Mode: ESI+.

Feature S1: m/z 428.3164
**high** 166.087 [C9H12NO2+] 120.081 [C8H10N+]
**mid** 121.085
**low** 263.242 167.090 149.058 131.049 [C9H7O+] 109.103
Assignment: FA 18:2 amide of phenylalanine, C27H41NO3, [M+H]+ (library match). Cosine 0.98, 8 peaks. Elutes at 513 s.

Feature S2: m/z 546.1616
**high** 163.040 [C9H7O3+]
**mid** 218.082 [C12H12NO3+] 176.071 [C10H10NO2+]
**low** 325.097 300.088 [C16H14NO5+] 264.087 [C13H14NO5+] 222.076 219.085 164.044 148.076 145.029 [C9H5O2+] 135.043 130.064 97.031
Assignment: C26H28NO12+; most likely C26H27NO12 as [M+H]+. No structure assigned. Estimated probability 0.91. Elutes at 238 s.

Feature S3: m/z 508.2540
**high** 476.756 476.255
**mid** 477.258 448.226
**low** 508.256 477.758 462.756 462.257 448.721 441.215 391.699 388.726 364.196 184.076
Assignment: Not annotated. Elutes at 406 s.

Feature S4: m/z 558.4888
**high** 154.087 [C8H12NO2+] 137.060 [C8H9O2+]
**mid** 558.489 [precursor] 138.065
**low** 155.092 119.050 [C8H7O+] 91.055 [C7H7+] 83.088
Assignment: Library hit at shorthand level: FA 28:1 amide of dopamine | C36H63NO3 | [M+H]+. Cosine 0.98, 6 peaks. Elutes at 663 s.

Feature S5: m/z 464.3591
**high** 446.348 [C24H48NO6+ loss of H2O] 428.337 [C24H46NO5+ loss of 2 H2O] 326.308 [C20H40NO2+] 308.296 284.296 [C18H38NO+]
**mid** 447.352 429.339 410.327 [C24H44NO4+ loss of 3 H2O] 380.320 368.316 [C22H42NO3+ loss of C2H8O4] 327.308 278.285 266.283 204.086
Assignment: C24H50NO7+; most likely C24H49NO7 as [M+H]+. No structure assigned. Estimated probability 0.95. Elutes at 394 s.

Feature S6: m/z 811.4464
**high** 471.347 [C30H47O4+] 453.337 [C30H45O3+] 435.327 [C30H43O2+] 407.330
**mid** 472.348 454.341 436.329 423.326 [C29H43O2+] 408.332 247.169 219.174 201.164 [C15H21+] 189.164 [C14H21+] 187.148 [C14H19+]
Assignment: C42H67O15+; most likely C42H66O15 as [M+H]+. No structure assigned. Likely class: Prenol lipids. Estimated probability 0.95. Elutes at 293 s.

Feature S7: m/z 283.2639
**high** 135.118 [C10H15+] 121.102 [C9H13+] 107.086 [C8H11+] 97.102 [C7H13+] 97.065 [C6H9O+] 95.086 [C7H11+] 93.070 [C7H9+] 83.085 [C6H11+] 81.072
**mid** 149.132 [C11H17+] 111.082 [C7H11O+] 109.103 79.056 69.074
Assignment: Ion formula C18H35O2+; adduct and structure open. Estimated probability 1.00. Elutes at 542 s.

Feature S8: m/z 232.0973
**high** 186.092 [C12H12NO+ loss of CH2O2] 130.066 [C9H8N+] 103.055 [C8H7+]
**mid** 187.095 184.076 [C12H10NO+ loss of CH4O2] 158.097 [C11H12N+ loss of C2H2O3] 156.082 [C11H10N+ loss of C2H4O3] 143.074 [C10H9N+•] 142.066 [C10H8N+ loss of C3H6O3] 120.082 [C8H10N+] 107.050 [C7H7O+] 91.056 [C7H7+]
**low** 168.081 [C12H10N+ loss of CH2O2 + H2O] 141.069
Assignment: C13H14NO3+; most likely C13H13NO3 as [M+H]+. No structure assigned. Estimated probability 0.92. Elutes at 263 s.
Candidates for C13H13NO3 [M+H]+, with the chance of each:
14% 2-(furan-2-ylamino)-3-phenylpropanoic acid, O=C(O)C(Cc1ccccc1)Nc1ccco1
14% O=C(O)C(Cc1ccccc1)N1CC=CC1=O (in silico)
3% 2-(but-3-ynoylamino)-3-phenylpropanoic acid, C#CCC(=O)NC(Cc1ccccc1)C(=O)O
69% not listed

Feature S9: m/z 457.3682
**high** 411.365 [C29H47O+ loss of CH2O2] 203.181 [C15H23+] 189.165 [C14H21+] 163.149 [C12H19+]
**mid** 412.367 315.272 297.259 [C22H33+] 191.180 [C14H23+] 177.163 149.134 135.120 121.101 [C9H13+] 107.087 95.086 [C7H11+]
Assignment: C30H49O3+; most likely C30H48O3 as [M+H]+. No structure assigned. Estimated probability 0.94. Elutes at 502 s.
Candidates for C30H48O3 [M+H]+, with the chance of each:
30% Oleanolic acid, CC1(C)CCC2(C(=O)O)CCC3(C)C(=CCC4C5(C)CCC(O)C(C)(C)C5CCC43C)C2C1
15% Ursolic acid, CC1CCC2(C(=O)O)CCC3(C)C(=CCC4C5(C)CCC(O)C(C)(C)C5CCC43C)C2C1C
8% CC(C)=C1CCC2(C(=O)O)CCC3(C)C(CCC4C5(C)CCC(O)C(C)(C)C5CCC43C)C12
4% 28-oxoallobetulin, CC1(C)CCC23CCC4(C)C(CCC5C6(C)CCC(O)C(C)(C)C6CCC54C)C2C1OC3=O
3% Maprounic acid, CC1(C)CCC2(C(=O)O)CC=C3C(C)(CCC4C3(C)CCC3C(C)(C)C(O)CCC43C)C2C1
40% not listed

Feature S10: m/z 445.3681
**high** 139.077 [C8H11O2+]
**mid** 443.335 417.364 307.303 165.091 [C10H13O2+] 165.054 [C9H9O3+] 163.148 [C12H19+] 151.078 137.060 [C8H9O2+] 135.119 109.101 [C8H13+] 107.087 [C8H11+] 95.087 [C7H11+] 93.071 [C7H9+]
Assignment: Ion formula C29H49O3+; adduct and structure open. Estimated probability 0.91. Elutes at 610 s.

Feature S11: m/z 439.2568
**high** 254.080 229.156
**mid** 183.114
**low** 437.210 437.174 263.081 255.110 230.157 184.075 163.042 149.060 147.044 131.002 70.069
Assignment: Not annotated. Elutes at 240 s.

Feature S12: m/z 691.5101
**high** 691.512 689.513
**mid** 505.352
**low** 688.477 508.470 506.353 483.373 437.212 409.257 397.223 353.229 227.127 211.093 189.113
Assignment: Not annotated. Elutes at 570 s.

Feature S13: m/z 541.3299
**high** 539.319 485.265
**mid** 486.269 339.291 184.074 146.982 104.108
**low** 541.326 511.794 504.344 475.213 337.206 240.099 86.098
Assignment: No annotation. Elutes at 433 s.

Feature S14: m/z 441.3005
**high** 187.149 [C14H19+] 185.133 [C14H17+] 175.148 [C13H19+] 173.133 [C13H17+] 171.117 [C13H15+] 161.132 159.118 [C12H15+] 147.118 [C11H15+] 145.101 [C11H13+] 131.086 [C10H11+] 121.101 [C9H13+] 119.087
**mid** 205.159 [C14H21O+] 105.072
Assignment: Ion formula C28H41O4+; adduct and structure open. Estimated probability 1.00. Elutes at 280 s.

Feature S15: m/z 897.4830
**high** 231.087 [C10H15O6+] 171.065 [C8H11O4+] 111.045 [C6H7O2+]
**mid** 232.090 172.070 141.018 [C6H5O4+] 83.051
**low** 455.353 [C30H47O3+] 438.346 437.342 [C30H45O2+] 419.330 153.055 [C8H9O3+] 129.056 [C6H9O3+] 112.048
Assignment: Ion formula C46H73O17+; adduct and structure open. Estimated probability 0.92. Elutes at 316 s.

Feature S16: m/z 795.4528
**high** 438.344 437.342 [C30H45O2+] 409.347 [C29H45O+] 203.179 [C15H23+]
**mid** 456.352 455.352 [C30H47O3+] 410.349 391.336 249.184 201.164 [C15H21+] 189.165 [C14H21+] 177.164 [C13H21+] 147.068 141.018 [C6H5O4+]
Assignment: C42H67O14+; most likely C42H66O14 as [M+H]+. No structure assigned. Estimated probability 0.93. Elutes at 318 s.

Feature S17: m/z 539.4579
**high** 177.103 [C10H13N2O+] 160.077 [C10H10NO+] 159.092 [C10H11N2+]
**mid** 539.456 [precursor] 521.447 [C35H57N2O+ loss of H2O] 282.281 [C18H36NO+] 178.105 161.080 130.065
**low** 522.448 283.285 281.296 [C18H37N2+] 148.074 132.081 [C9H10N+]
Assignment: C35H59N2O2+; most likely C35H58N2O2 as [M+H]+. No structure assigned. Estimated probability 0.96. Elutes at 650 s.

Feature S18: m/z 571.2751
**high** 367.213 [C20H31O6+] 349.201 [C20H29O5+] 331.191 [C20H27O4+] 313.179 285.185 [C19H25O2+] 267.175 [C19H23O+] 137.097 [C9H13O+]
**mid** 303.197 [C19H27O3+] 286.189 275.201 [C18H27O2+] 257.190 [C18H25O+] 187.061 [C8H11O5+] 165.092 [C10H13O2+] 127.040 [C6H7O3+]
Assignment: C28H43O12+; most likely C28H42O12 as [M+H]+. No structure assigned. Estimated probability 0.95. Elutes at 257 s.

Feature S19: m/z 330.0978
**high** 177.055 [C10H9O3+] 145.029 [C9H5O2+]
**mid** 149.061 [C9H9O2+] 117.034 [C8H5O+]
**low** 265.105 241.110 210.094 178.062
Assignment: Ion formula C17H16NO6+; adduct and structure open. Estimated probability 1.00. Elutes at 271 s.

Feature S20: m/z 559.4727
**high** 279.233 [C18H31O2+] 109.101 [C8H13+]
**mid** 538.522 282.280 280.232 264.273 149.133 [C11H17+] 137.133 [C10H17+] 137.061 [C8H9O2+] 135.115 123.117 [C9H15+] 95.087 [C7H11+] 81.071 [C6H9+]
**low** 223.169
Assignment: Ion formula C36H63O4+; adduct and structure open. Likely class: Fatty Acyls. Estimated probability 0.91. Elutes at 658 s.

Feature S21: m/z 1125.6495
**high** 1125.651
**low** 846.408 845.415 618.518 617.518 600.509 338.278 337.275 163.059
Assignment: Unassigned. Elutes at 589 s.

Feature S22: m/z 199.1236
**high** 108.069 [C6H8N2+•]
**mid** 199.123 [precursor] 107.063
**low** 183.093 [C12H11N2+ loss of CH4] 121.077 [C7H9N2+ loss of C6H6] 109.074 91.056
Assignment: C13H15N2+; most likely C13H14N2 as [M+H]+. No structure assigned. Estimated probability 1.00. Elutes at 322 s.

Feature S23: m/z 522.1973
**high** 220.061 [C11H10NO4+] 97.030 [C5H5O2+]
**mid** 400.123 254.068 [C11H12NO6+] 238.071 [C11H12NO5+] 221.065 124.040 [C6H6NO2+]
**low** 402.130 401.124 280.079 256.081 196.062 [C9H10NO4+] 106.029 [C6H4NO+] 98.032
Assignment: C25H32NO11+; most likely C25H31NO11 as [M+H]+. No structure assigned. Estimated probability 0.96. Elutes at 252 s.
Candidates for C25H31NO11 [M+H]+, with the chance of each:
17% O=C(OCC1(O)COC(OC2C(OCCc3ccccc3)OC(CO)C(O)C2O)C1O)c1cccnc1 (in silico)
83% not listed

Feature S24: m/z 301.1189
**high** 195.092 [C13H11N2+]
**mid** 287.103 [C15H15N2O4+ loss of CH2] 269.091 259.109 [C14H15N2O3+ loss of C2H2O] 241.097 [C14H13N2O2+ loss of C2H4O2] 196.094 182.032 178.066 [C13H8N+]
**low** 288.107 215.082 213.105 168.080 167.073 136.029
Assignment: C16H17N2O4+; most likely C16H16N2O4 as [M+H]+. No structure assigned. Estimated probability 0.99. Elutes at 270 s.
Candidates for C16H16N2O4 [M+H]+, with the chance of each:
22% COC(=O)c1ccc(NC(Cc2ccccc2)C(=O)O)cn1 (in silico)
78% not listed

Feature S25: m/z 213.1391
**high** 122.085 [C7H10N2+•]
**mid** 213.139 [precursor] 121.077 [C7H9N2+ loss of C7H8]
**low** 197.111 135.092 [C8H11N2+ loss of C6H6] 123.087 107.061
Assignment: C14H17N2+; most likely C14H16N2 as [M+H]+. No structure assigned. Estimated probability 1.00. Elutes at 339 s.
Candidates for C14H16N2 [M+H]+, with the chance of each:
9% 3,5-dimethyl-2-(2-phenylethyl)pyrazine, Cc1cnc(CCc2ccccc2)c(C)n1
3% 2,5-dimethyl-3-(2-phenylethyl)pyrazine, Cc1cnc(C)c(CCc2ccccc2)n1 (in silico)
88% not listed

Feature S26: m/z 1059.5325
**high** 231.087 [C10H15O6+] 153.055 [C8H9O3+]
**mid** 232.090 111.045 [C6H7O2+]
**low** 437.342 419.331 213.076 [C10H13O5+] 171.066 [C8H11O4+] 154.059 141.018 [C6H5O4+]
Assignment: Ion formula C52H83O22+; adduct and structure open. Estimated probability 0.99. Elutes at 305 s.

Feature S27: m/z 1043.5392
**high** 421.348 [C30H45O+] 231.087 [C10H15O6+] 171.065 [C8H11O4+] 111.045 [C6H7O2+]
**mid** 439.357 422.351 232.090 141.019 [C6H5O4+]
**low** 669.435 440.361 403.337 [C30H43+] 215.181 [C16H23+] 172.068 83.050 [C5H7O+]
Assignment: C52H83O21+; most likely C52H82O21 as [M+H]+. No structure assigned. Estimated probability 0.97. Elutes at 353 s.

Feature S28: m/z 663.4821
**high** 177.055 [C10H9O3+]
**mid** 178.060 145.029 [C9H5O2+]
**low** 661.468 149.059
Assignment: C39H67O8+; most likely C39H66O8 as [M+H]+. No structure assigned. Estimated probability 0.99. Elutes at 620 s.
Candidates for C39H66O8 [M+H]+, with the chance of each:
46% COc1cc(C=CC(=O)OCCCCCCCCCCCCCCCCCCCCCCCCCC(=O)OCC(O)CO)ccc1O
54% not listed

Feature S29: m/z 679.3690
**high** 458.333 457.332 [C29H45O4+] 439.320 411.327 [C28H43O2+] 393.315 203.180 [C15H23+] 187.148 [C14H19+]
**mid** 440.324 421.309 395.331 [C28H43O+] 235.172 205.159 [C14H21O+] 191.144 [C13H19O+] 189.165 [C14H21+]
Assignment: C36H55O12+; most likely C36H54O12 as [M+H]+. No structure assigned. Estimated probability 0.93. Elutes at 296 s.

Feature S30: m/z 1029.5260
**high** 231.087 [C10H15O6+] 171.066 [C8H11O4+] 111.045 [C6H7O2+]
**mid** 437.342 [C30H45O2+] 232.091
**low** 979.487 456.346 455.352 [C30H47O3+] 419.330 172.069 153.054 141.018 129.057 83.049 [C5H7O+]
Assignment: Ion formula C51H81O21+; adduct and structure open. Estimated probability 0.98. Elutes at 316 s.
Candidates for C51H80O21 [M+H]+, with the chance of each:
12% CC(=O)OC1C(C)OC(OC2C(O)C3(C)CCC4(C)C(=CCC5C6(C)CCC(OC7OC(C(=O)O)C(O)C(O)C7OC7OCC(O)C(O)C7O)C(C)(CO)C6CCC54C)C3CC2(C)CO)C(O)C1OC(C)=O (in silico)
7% CC(=O)OC1C(C)OC(OC2C(O)C3(C)CCC4(C)C(=CCC5C6(C)CCC(OC7OC(C(=O)O)C(O)C(O)C7OC7OCC(O)C(O)C7O)C(C)(CO)C6CCC54C)C3CC2(C)CO)C(OC(C)=O)C1O
4% CC(=O)OC1C(OC2C(O)C3(C)CCC4(C)C(=CCC5C6(C)CCC(OC7OC(C(=O)O)C(O)C(O)C7OC7OCC(O)C(O)C7O)C(C)(CO)C6CCC54C)C3CC2(C)CO)OC(C)C(O)C1OC(C)=O (in silico)
77% not listed

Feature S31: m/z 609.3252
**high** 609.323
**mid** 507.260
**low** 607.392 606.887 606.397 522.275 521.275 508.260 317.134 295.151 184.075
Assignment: No annotation. Elutes at 503 s.

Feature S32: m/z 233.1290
**high** 215.119 [C13H15N2O+ loss of H2O] 187.124 [C12H15N2+ loss of CH2O2] 172.100 [C11H12N2+•]
**mid** 233.129 [precursor] 216.122 200.094 173.105 171.093 [C11H11N2+ loss of C2H6O2] 159.093 [C10H11N2+ loss of C3H6O2] 157.078 146.089 135.091 [C8H11N2+ loss of C5H6O2] 121.074
**low** 146.062
Assignment: C13H17N2O2+; most likely C13H16N2O2 as [M+H]+. No structure assigned. Estimated probability 0.96. Elutes at 250 s.
Candidates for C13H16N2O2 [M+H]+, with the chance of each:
12% Cc1nc(C)c(Cc2ccc(CO)o2)nc1C (in silico)
4% 1-(furan-2-yl)-2-(3,5,6-trimethylpyrazin-2-yl)ethanol, Cc1nc(C)c(CC(O)c2ccco2)nc1C
84% not listed

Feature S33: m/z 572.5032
**high** 154.087 [C8H12NO2+] 137.060 [C8H9O2+]
**mid** 572.503 [precursor] 138.063
**low** 419.427 [C29H55O+] 155.091 119.048
Assignment: [M+H]+ of FA 29:1 amide of dopamine, C37H65NO3; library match, given at the level the spectrum supports. Double-bond position and branching are not determined. Elutes at 674 s.

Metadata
Source given for the study: food metagenome
Acquired on: maXis
Extract: ethanol-water (19:1)
Method: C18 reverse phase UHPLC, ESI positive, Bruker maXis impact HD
Material: Nutrition_bar_or_meal_replacement_bar_NFS
Setting: solid material, frozen
Food category: food_source_complex
Title: GFOP - Food - Beverage - Data set 1
